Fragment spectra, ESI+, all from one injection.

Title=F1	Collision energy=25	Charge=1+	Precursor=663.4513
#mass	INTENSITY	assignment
109.954	10
110.974	9
148.916	10
240.873	8
312.736	10
343.335	9	C25H43+
383.989	9
421.902	9
439.204	20
488.456	10
495.265	100	C30H40O4P+
551.328	84
575.010	12
604.205	10
605.708	10
607.389	78	C38H56O4P+
647.457	10
663.454	83	C42H64O4P+ (precursor)
ID: Tris(2,4-di-tert-butylphenyl)phosphate, CC(C)(C)c1ccc(OP(=O)(Oc2ccc(C(C)(C)C)cc2C(C)(C)C)Oc2ccc(C(C)(C)C)cc2C(C)(C)C)c(C(C)(C)C)c1 or a close isomer (C42H63O4P, [M+H]+). Class: Organic phosphoric acids and derivatives. (p = 0.90). Observed at 1406 s.
Possible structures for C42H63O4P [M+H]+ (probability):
  0.45 Tris(2,4-di-tert-butylphenyl)phosphate, CC(C)(C)c1ccc(OP(=O)(Oc2ccc(C(C)(C)C)cc2C(C)(C)C)Oc2ccc(C(C)(C)C)cc2C(C)(C)C)c(C(C)(C)C)c1
  0.55 something else

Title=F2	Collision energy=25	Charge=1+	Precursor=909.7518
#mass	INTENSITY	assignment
101.083	3
109.101	3
121.100	3
135.116	2
165.127	3
263.236	5	C18H31O+
265.252	6	C18H33O+
291.231	100	C19H31O2+
329.246	4
337.273	2
339.288	2
347.257	27	C22H35O3+
601.518	75	C39H69O4+
627.497	52	C40H67O5+
629.511	48	C40H69O5+
891.738	3
907.729	3
909.752	60	C58H101O7+ (precursor)
ID: C58H101O7+; most likely C58H100O7 as [M+H]+. No structure assigned. Class: Glycerolipids. (p = 0.94). Observed at 1602 s.
Possible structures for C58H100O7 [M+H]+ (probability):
  0.17 CCCCCC=CCC=CCCCCCCCC(=O)OC(COC(=O)CCCCCCCC=CCCCCCCCC)COC(=O)CCCCCCCCc1oc(CCCCC)cc1C (in silico)
  0.83 something else

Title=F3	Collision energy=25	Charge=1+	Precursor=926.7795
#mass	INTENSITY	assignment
118.025	6
291.231	100	C19H31O2+
292.236	12
328.341	8
333.075	28
347.256	13	C22H35O3+
412.230	8	C21H34NO7+
463.477	7
464.658	7
489.426	6
590.916	6
601.516	21	C39H69O4+
617.511	20	C39H69O5+
627.500	11
701.426	7
909.213	16
ID: Composition C58H104NO7+; not identified further. This ion alone may not settle the call. (p = 0.93). Observed at 1608 s.

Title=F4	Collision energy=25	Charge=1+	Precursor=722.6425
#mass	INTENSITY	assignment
109.101	25	C8H13+
135.080	31	C9H11O+
137.132	23	C10H17+
149.132	30	C11H17+
151.075	21	C9H11O2+
153.090	89	C9H13O2+
163.148	21	C12H19+
191.106	28	C12H15O2+
191.179	52	C14H23+
205.122	42	C13H17O2+
205.194	29	C15H25+
219.137	50	C14H19O2+
293.284	47
445.366	28	C29H49O3+
485.397	61	C32H53O3+
499.411	21	C33H55O3+
513.429	28	C34H57O3+
705.616	100	C48H81O3+
ID: C48H84NO3+; most likely C48H80O3 as [M+NH4]+. No structure assigned. (p = 0.95). Observed at 1627 s.

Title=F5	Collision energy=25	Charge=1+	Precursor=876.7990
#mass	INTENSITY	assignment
101.895	6
109.098	7
173.133	6
226.756	7
318.735	6
330.276	5
399.327	7
413.857	6
575.501	70	C37H67O4+
577.515	100	C37H69O4+
579.533	36	C37H71O4+
603.532	98	C39H71O4+
605.547	18	C39H73O4+
655.434	6
707.929	6
ID: [M+NH4]+ of TG 52:2, C55H102O6 (rule-based lipid annotation). Observed at 1675 s.

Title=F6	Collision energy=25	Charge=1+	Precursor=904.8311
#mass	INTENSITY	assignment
183.047	3
186.836	3
218.798	3
265.254	5
394.289	3
400.270	3
513.019	3
577.049	3
601.513	6
601.733	3
603.532	100	C39H71O4+
604.534	5
605.548	94	C39H73O4+
607.563	19	C39H75O4+
631.568	5
ID: triacylglycerol; TG 54:2; C57H106O6; [M+NH4]+. Observed at 1695 s.

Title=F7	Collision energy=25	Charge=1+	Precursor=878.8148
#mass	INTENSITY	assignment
128.993	5
174.018	4
177.831	4
214.767	4
222.789	5
265.255	5
332.098	4
389.174	5
575.501	5
577.517	100	C37H69O4+
578.530	5
579.533	63	C37H71O4+
605.547	91	C39H73O4+
607.565	6
743.936	4
843.388	5
ID: triacylglycerol; TG 52:1; C55H104O6; [M+NH4]+. Sum composition; the individual chains are not resolved. Observed at 1696 s.

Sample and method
Species: Hevea pauciflora
Instrument: Thermo LTQ XL
Method: positive mode, reversed phase C18
Material: latex
Sample metadata: chromatography: Reversed phase; CERI L-column3 C18 Metal-Free column (100 x 2mm, 2µm); species: H. pauciflora; sample source: Latex
Title: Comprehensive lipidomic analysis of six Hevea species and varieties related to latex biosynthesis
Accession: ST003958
